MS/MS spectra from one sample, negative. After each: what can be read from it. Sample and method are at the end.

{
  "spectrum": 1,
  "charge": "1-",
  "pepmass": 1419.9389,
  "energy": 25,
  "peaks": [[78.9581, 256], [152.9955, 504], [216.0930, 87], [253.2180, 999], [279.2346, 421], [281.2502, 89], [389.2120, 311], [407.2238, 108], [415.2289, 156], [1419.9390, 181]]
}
Ion formula C79H137O17P2-; adduct and structure open. Likely class: Glycerophospholipids. Retention 932 s.
Peak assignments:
  1419.9390 = C79H137O17P2- (precursor)
  415.2289 = C28H31O3-
  407.2238 = C26H31O4-
  389.2120 = C19H34O6P-
  281.2502 = C18H33O2-
  279.2346 = C18H31O2-
  253.2180 = C16H29O2-
  152.9955 = C3H6O5P-

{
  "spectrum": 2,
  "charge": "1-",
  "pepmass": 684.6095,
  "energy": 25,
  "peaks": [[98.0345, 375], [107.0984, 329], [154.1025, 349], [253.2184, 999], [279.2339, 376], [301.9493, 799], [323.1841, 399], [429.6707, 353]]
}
Unknown. Retention 936 s.

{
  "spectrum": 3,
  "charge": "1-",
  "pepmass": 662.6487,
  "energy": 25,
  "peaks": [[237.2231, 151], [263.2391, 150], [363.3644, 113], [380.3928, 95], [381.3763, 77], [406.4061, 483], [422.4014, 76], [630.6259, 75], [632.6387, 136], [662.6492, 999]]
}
Ion formula C43H84NO3-; adduct and structure open. Likely class: Sphingolipids. Retention 936 s.
Peak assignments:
  662.6492 = C43H84NO3- (precursor)
  632.6387 = C42H82NO2- (CH2O lost)
  422.4014 = C27H52NO2-
  406.4061 = C27H52NO-
  363.3644 = C25H47O-
  263.2391 = C18H31O-
  237.2231 = C16H29O-

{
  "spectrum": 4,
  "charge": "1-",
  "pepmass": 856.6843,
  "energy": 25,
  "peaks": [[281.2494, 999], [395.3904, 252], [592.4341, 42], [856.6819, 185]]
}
Lipid PE 44:1 (C49H96NO8P, [M-H]-); chains and positions are not fixed. Retention 951 s.
Peak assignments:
  856.6819 = C49H95NO8P- (precursor)
  395.3904 = C26H51O2-
  281.2494 = C18H33O2-

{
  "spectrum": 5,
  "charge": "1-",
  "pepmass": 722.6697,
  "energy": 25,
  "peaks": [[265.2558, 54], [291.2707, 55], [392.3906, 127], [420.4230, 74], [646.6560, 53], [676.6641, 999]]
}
Ion formula C45H88NO5-; adduct and structure open. Likely class: Sphingolipids. Retention 954 s.
Peak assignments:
  676.6641 = C44H86NO3- (CH2O2 lost)
  420.4230 = C28H54NO-
  392.3906 = C26H50NO-
  291.2707 = C20H35O-

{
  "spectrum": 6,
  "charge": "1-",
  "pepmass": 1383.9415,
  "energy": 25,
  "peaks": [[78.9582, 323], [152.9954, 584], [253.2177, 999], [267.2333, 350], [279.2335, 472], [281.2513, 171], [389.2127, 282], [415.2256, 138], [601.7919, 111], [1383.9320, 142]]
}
No confident match or formula. Retention 956 s.

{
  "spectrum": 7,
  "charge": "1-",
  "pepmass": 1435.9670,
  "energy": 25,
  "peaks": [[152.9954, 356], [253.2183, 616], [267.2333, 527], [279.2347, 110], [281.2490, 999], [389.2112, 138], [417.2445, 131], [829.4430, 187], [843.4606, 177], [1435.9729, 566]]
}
Unknown. Retention 999 s.

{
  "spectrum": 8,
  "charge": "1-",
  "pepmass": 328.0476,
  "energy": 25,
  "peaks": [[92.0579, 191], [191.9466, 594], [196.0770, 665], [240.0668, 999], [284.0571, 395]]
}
Likely formula C16H11NO7 ([M-H]-, ion C16H10NO7-). Likely class: Benzene and substituted derivatives. Retention 1011 s.
Chance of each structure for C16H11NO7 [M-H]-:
  5-[(4-carboxybenzoyl)amino]benzene-1,3-dicarboxylic acid, O=C(O)c1ccc(C(=O)Nc2cc(C(=O)O)cc(C(=O)O)c2)cc1: 0.23
  5-[(2-carboxybenzoyl)amino]benzene-1,3-dicarboxylic acid, O=C(O)c1cc(NC(=O)c2ccccc2C(=O)O)cc(C(=O)O)c1: 0.07
  not listed: 0.70
Peak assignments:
  284.0571 = C15H10NO5- (CO2 lost)
  240.0668 = C14H10NO3- (C2O4 lost)
  196.0770 = C13H10NO-

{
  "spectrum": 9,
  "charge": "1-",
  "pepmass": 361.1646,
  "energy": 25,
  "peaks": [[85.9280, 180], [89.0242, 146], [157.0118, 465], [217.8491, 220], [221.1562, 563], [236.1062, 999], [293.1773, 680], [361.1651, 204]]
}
Likely formula C17H26O4 ([M-H+HCOONa]-, ion C18H26NaO6-). Another ion of the same compound would help confirm this. Retention 1034 s.
Peak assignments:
  361.1651 = C18H26NaO6- (precursor)
  293.1773 = C17H25O4- (CHNaO2 lost)
  236.1062 = C13H16O4-•
  221.1562 = C14H21O2-
  157.0118 = C4H6NaO5-
  89.0242 = C3H5O3-

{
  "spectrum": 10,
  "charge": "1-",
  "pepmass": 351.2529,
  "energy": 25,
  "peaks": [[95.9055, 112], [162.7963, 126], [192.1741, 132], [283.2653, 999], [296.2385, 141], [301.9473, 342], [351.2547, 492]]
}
Ion formula C19H36NaO4-; adduct and structure open. Another ion of the same compound would help confirm this. Retention 1052 s.
Peak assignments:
  351.2547 = C19H36NaO4- (precursor)
  283.2653 = C18H35O2- (CHNaO2 lost)

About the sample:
Organism or sample type: Homo sapiens
Instrument: ABI Sciex 6600 TripleTOF
Study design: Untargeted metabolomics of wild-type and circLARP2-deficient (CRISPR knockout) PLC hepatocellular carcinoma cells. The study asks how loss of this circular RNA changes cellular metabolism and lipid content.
Material: Cultured cells
Strain: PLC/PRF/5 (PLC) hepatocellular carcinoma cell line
Genotype: circLARP2 knockout
Sample: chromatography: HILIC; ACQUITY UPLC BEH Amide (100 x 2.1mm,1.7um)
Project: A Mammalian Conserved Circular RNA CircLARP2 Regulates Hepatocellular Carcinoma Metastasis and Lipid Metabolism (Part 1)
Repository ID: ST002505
